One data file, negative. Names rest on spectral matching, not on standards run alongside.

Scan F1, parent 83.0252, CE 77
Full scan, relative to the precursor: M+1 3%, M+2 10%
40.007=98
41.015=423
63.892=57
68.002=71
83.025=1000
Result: C3H3N2O-; most likely C3H4N2O as [M-H]-. No structure assigned. Elutes at 12.9 min.
Structure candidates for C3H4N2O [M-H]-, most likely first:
- N-cyanoacetamide, CC(=O)NC#N (0.43)
- not listed (0.57)

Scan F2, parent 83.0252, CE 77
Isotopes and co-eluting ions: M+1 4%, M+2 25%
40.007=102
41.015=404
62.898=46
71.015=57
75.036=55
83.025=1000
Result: Composition C3H3N2O-; not identified further. Elutes at 13.1 min.
Structure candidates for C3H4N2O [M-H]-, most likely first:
- 1,3-Dihydroimidazol-2-one, O=c1[nH]cc[nH]1 (0.28)
- 4H-1,3-oxazol-5-imine, N=C1CN=CO1 (0.06)
- Cyanoacetamide, N#CCC(N)=O (0.05)
- not listed (0.61)

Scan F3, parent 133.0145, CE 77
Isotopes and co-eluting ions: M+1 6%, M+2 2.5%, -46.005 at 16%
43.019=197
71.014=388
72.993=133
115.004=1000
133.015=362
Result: Assigned ions: 115.004 C4H3O4-, 72.993 C2HO3-, 71.014 C3H3O2-, 43.019 C2H3O-. Composition C4H5O5-; not identified further. Elutes at 13.0 min.

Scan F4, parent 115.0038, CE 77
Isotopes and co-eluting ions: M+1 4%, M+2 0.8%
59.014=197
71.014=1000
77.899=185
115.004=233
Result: Fragments: 71.014 C3H3O2-, 59.014 C2H3O2-. C4H3O4-; most likely C4H4O4 as [M-H]-. No structure assigned. Elutes at 13.0 min.
Structure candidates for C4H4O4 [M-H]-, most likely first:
- Fumaric acid, O=C(O)C=CC(=O)O (0.36)
- 3-formyloxirane-2-carboxylic acid, O=CC1OC1C(=O)O (0.04)
- not listed (0.60)

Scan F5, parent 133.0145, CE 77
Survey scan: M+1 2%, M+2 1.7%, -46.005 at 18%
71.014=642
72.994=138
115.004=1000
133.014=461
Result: Peaks explained: 115.004 C4H3O4-, 72.994 C2HO3-, 71.014 C3H3O2-. Composition C4H5O5-; not identified further. Class: Hydroxy acids and derivatives. Elutes at 13.0 min.

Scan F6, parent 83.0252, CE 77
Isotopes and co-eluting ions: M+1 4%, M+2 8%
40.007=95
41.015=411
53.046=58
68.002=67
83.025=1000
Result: C3H3N2O-; most likely C3H4N2O as [M-H]-. No structure assigned. Elutes at 12.8 min.
Structure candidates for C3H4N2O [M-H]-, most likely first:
- N-cyanoacetamide, CC(=O)NC#N (0.43)
- not listed (0.57)

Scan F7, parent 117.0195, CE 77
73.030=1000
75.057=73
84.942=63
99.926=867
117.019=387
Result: Composition C4H5O4-; not identified further. Elutes at 12.7 min.

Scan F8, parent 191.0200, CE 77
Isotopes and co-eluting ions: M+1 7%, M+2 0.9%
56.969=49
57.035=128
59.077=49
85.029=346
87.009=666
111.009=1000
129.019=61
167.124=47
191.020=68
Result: Assigned ions: 111.009 C5H3O3-, 87.009 C3H3O3-, 85.029 C4H5O2-, 57.035 C3H5O-. Neutral formula C6H8O7 ([M-H]-); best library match Citric acid, SMILES O=C(O)CC(O)(CC(=O)O)C(=O)O. Isomers are not excluded. Class: Organic acids and derivatives / Carboxylic acids and derivatives. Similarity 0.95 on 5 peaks. Elutes at 12.7 min.

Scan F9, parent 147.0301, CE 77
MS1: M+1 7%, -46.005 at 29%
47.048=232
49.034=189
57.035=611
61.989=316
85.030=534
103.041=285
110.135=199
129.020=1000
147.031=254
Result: Peaks explained: 129.020 C5H5O4-, 103.041 C4H7O3-, 85.030 C4H5O2-, 57.035 C3H5O-. Composition C5H7O5-; not identified further. Class: Hydroxy acids and derivatives. Elutes at 12.7 min.

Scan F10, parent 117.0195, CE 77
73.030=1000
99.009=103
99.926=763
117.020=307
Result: Fragment formulas: 99.009 C4H3O3-, 73.030 C3H5O2-. Composition C4H5O4-; not identified further. Elutes at 12.9 min.

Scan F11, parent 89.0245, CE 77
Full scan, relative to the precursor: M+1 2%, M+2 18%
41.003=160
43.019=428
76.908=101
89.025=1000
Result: Assigned ions: 43.019 C2H3O-, 41.003 C2HO-. Composition C3H5O3-; not identified further. Elutes at 13.1 min.

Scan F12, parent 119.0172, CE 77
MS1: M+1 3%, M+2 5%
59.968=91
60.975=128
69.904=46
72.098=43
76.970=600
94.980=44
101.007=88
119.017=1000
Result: Fragment formulas: 101.007 C4H5OS-, 76.970 CHO2S-, 60.975 CHOS-. Best ion formula, uncertain: C4H7O2S-. Class: Sulfonyls. Elutes at 13.2 min.

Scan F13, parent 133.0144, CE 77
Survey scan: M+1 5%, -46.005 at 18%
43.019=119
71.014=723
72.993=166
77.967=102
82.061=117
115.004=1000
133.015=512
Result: Peaks explained: 115.004 C4H3O4-, 72.993 C2HO3-, 71.014 C3H3O2-, 43.019 C2H3O-. Composition C4H5O5-; not identified further. Elutes at 13.1 min.

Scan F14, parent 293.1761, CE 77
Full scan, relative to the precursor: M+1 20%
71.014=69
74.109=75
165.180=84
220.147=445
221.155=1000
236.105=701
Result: Fragments: 221.155 C14H21O2-, 71.014 C3H3O2-. Composition C17H25O4-; not identified further. Elutes at 13.0 min.

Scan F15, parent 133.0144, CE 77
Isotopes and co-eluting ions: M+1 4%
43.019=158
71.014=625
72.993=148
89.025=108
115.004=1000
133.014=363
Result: Losses: H2O (water) to 115.004. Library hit: Malic acid; C4H6O5; [M-H]-; O=C(O)CC(O)C(=O)O. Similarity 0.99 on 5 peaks. Elutes at 12.7 min.

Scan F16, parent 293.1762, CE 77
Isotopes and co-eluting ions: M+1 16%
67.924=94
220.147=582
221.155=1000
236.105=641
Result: C17H25O4-; most likely C17H26O4 as [M-H]-. No structure assigned. Elutes at 12.8 min.
Structure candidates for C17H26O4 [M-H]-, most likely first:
- CC(C)(C)C1=CC(O)(CCC(=O)O)C=C(C(C)(C)C)C1=O (0.36)
- CCOC(=O)C1=CC(O)(C(C)(C)C)C(=O)C(C(C)(C)C)=C1 (0.04)
- (3,5-ditert-butyl-4-hydroxyphenyl) 3-hydroxypropanoate, CC(C)(C)c1cc(OC(=O)CCO)cc(C(C)(C)C)c1O (0.04)
- not listed (0.56)

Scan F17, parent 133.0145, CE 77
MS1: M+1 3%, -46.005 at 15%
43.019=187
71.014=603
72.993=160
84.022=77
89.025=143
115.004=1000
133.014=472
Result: The precursor loses H2O (water) to 115.004, C2H4O2 (acetic acid) to 72.993. [M-H]- of Malic acid (C4H6O5); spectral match. O=C(O)CC(O)C(=O)O. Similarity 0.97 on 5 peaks. Elutes at 12.8 min.

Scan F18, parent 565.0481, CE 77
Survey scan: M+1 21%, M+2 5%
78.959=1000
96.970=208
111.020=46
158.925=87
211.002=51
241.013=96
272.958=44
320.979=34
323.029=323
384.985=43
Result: Diagnostic: 96.970 dihydrogen phosphate, 78.959 metaphosphate. C15H24N2O17P2, seen as [M-H]-. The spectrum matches Uridine diphosphate glucose, O=c1ccn(C2OC(COP(=O)(O)OP(=O)(O)OC3OC(CO)C(O)C(O)C3O)C(O)C2O)c(=O)[nH]1 (MSI level 2). Regioisomers cannot be ruled out by MS2. Elutes at 12.6 min.

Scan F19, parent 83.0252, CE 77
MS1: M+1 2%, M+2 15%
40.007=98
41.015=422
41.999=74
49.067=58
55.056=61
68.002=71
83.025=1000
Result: C3H3N2O-; most likely C3H4N2O as [M-H]-. No structure assigned. Elutes at 13.0 min.
Structure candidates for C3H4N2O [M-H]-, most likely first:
- N-cyanoacetamide, CC(=O)NC#N (0.43)
- not listed (0.57)

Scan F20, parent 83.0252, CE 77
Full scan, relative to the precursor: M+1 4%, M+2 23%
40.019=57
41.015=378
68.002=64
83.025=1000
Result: C3H3N2O-; most likely C3H4N2O as [M-H]-. No structure assigned. Elutes at 13.1 min.
Structure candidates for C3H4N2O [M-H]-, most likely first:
- N-cyanoacetamide, CC(=O)NC#N (0.43)
- not listed (0.57)

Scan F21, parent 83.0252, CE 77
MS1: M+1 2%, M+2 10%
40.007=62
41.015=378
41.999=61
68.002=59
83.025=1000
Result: C3H3N2O-; most likely C3H4N2O as [M-H]-. No structure assigned. Elutes at 12.6 min.
Structure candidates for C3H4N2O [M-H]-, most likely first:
- N-cyanoacetamide, CC(=O)NC#N (0.43)
- not listed (0.57)

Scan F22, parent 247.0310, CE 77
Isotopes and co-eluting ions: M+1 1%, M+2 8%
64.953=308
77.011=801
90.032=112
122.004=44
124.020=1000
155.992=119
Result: Not annotated. Elutes at 12.8 min.

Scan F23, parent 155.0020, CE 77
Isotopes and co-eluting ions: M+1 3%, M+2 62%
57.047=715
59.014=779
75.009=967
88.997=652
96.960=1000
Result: Fragments: 96.960 HO4S-, 75.009 C2H3O3-, 59.014 C2H3O2-. Composition C3H7O5S-; not identified further. Elutes at 12.8 min.
Structure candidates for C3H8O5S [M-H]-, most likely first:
- 2-hydroxypropan-2-yl hydrogen sulfate, CC(C)(O)OS(=O)(=O)O (0.14)
- LLQ, O=S(=O)(O)CC(O)CO (0.04)
- not listed (0.82)

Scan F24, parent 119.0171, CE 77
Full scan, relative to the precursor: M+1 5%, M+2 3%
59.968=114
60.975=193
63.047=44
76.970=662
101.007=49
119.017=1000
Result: Assigned ions: 76.970 CHO2S-, 60.975 CHOS-. Best ion formula, uncertain: C4H7O2S-. Elutes at 12.9 min.

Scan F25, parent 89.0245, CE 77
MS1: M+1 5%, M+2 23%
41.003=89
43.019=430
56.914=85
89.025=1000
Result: Fragment formulas: 43.019 C2H3O-, 41.003 C2HO-. Composition C3H5O3-; not identified further. Elutes at 12.8 min.

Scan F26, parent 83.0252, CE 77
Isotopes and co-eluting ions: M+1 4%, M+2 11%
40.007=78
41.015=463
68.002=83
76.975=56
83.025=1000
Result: C3H3N2O-; most likely C3H4N2O as [M-H]-. No structure assigned. Elutes at 13.2 min.
Structure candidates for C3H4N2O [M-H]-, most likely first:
- N-cyanoacetamide, CC(=O)NC#N (0.43)
- not listed (0.57)

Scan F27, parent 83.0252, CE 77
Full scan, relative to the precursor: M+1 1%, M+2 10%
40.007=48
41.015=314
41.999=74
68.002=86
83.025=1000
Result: C3H3N2O-; most likely C3H4N2O as [M-H]-. No structure assigned. Elutes at 13.0 min.
Structure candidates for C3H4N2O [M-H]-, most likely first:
- N-cyanoacetamide, CC(=O)NC#N (0.43)
- not listed (0.57)

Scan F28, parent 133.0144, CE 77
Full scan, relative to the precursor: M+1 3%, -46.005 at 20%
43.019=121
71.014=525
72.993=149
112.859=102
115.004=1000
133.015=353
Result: Composition C4H5O5-; not identified further. Elutes at 12.9 min.

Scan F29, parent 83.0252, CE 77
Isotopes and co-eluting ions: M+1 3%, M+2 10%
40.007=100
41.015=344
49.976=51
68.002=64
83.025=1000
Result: C3H3N2O-; most likely C3H4N2O as [M-H]-. No structure assigned. Elutes at 12.8 min.
Structure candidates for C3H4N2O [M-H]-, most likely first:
- N-cyanoacetamide, CC(=O)NC#N (0.43)
- not listed (0.57)

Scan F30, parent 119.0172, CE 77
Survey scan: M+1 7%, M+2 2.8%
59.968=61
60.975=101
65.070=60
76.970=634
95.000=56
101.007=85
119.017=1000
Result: Fragments: 101.007 C4H5OS-, 76.970 CHO2S-, 60.975 CHOS-. Best ion formula, uncertain: C4H7O2S-. Class: Sulfonyls. Elutes at 12.8 min.

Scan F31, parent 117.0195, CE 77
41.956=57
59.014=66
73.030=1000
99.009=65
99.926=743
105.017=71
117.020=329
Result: Assigned ions: 99.009 C4H3O3-, 73.030 C3H5O2-, 59.014 C2H3O2-. Composition C4H5O4-; not identified further. Elutes at 12.8 min.

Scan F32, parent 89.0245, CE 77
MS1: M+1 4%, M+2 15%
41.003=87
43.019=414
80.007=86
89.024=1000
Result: Main product ions: 43.019 C2H3O-, 41.003 C2HO-. Composition C3H5O3-; not identified further. Elutes at 12.7 min.

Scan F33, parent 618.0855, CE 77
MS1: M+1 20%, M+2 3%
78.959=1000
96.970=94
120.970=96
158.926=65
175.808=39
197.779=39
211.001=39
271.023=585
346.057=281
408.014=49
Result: Fragments: 120.970 C2H2O4P-, 96.970 H2O4P-, 78.959 O3P-. Composition C17H26N5O16P2-; not identified further. Class: Purine nucleotides. Elutes at 12.8 min.

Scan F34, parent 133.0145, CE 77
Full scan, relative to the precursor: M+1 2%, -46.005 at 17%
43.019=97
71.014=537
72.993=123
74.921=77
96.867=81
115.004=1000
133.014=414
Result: Composition C4H5O5-; not identified further. Elutes at 12.8 min.

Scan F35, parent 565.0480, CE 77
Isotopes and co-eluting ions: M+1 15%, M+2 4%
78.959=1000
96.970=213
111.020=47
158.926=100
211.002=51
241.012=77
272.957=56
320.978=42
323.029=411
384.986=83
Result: Peaks explained: 384.986 C9H11N2O11P2-, 323.029 C9H12N2O9P-, 241.012 C6H10O8P-, 211.002 C5H8O7P-, 96.970 H2O4P-, 78.959 O3P-. Putatively Uridine diphosphate glucose (C15H24N2O17P2, [M-H]-): c1(=O)ccn(C2OC(COP(=O)(O)OP(=O)(O)OC3OC(CO)C(O)C(O)C3O)C(O)C2O)c(=O)[nH]1 Regioisomers cannot be ruled out by MS2. Elutes at 12.8 min.

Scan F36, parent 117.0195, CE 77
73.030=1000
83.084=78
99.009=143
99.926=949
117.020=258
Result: Fragment formulas: 99.009 C4H3O3-, 73.030 C3H5O2-. Composition C4H5O4-; not identified further. Elutes at 13.0 min.

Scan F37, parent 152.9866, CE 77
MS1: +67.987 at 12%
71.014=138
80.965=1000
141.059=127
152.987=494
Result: Main product ions: 80.965 HO3S-, 71.014 C3H3O2-. C3H5O5S-; most likely C3H6O5S as [M-H]-. No structure assigned. Elutes at 12.7 min.
Structure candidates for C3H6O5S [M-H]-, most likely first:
- 3-Sulfopropanoic acid, O=C(O)CCS(=O)(=O)O (0.28)
- 1,1-dihydroxyprop-2-ene-1-sulfonic acid, C=CC(O)(O)S(=O)(=O)O (0.10)
- 3-hydroxy-2-oxopropane-1-sulfonic acid, O=C(CO)CS(=O)(=O)O (0.05)
- not listed (0.57)

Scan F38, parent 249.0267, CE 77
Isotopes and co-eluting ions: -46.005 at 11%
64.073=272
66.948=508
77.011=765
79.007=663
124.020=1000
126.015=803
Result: Unassigned. Elutes at 12.9 min.

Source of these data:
Organism or sample type: Escherichia coli
Acquired on: Thermo Orbitrap Exploris 240
Material: bacterial cell pellet
Strain: clinical isolate
Treatment: untreated growth control
Time: 2 h
Project: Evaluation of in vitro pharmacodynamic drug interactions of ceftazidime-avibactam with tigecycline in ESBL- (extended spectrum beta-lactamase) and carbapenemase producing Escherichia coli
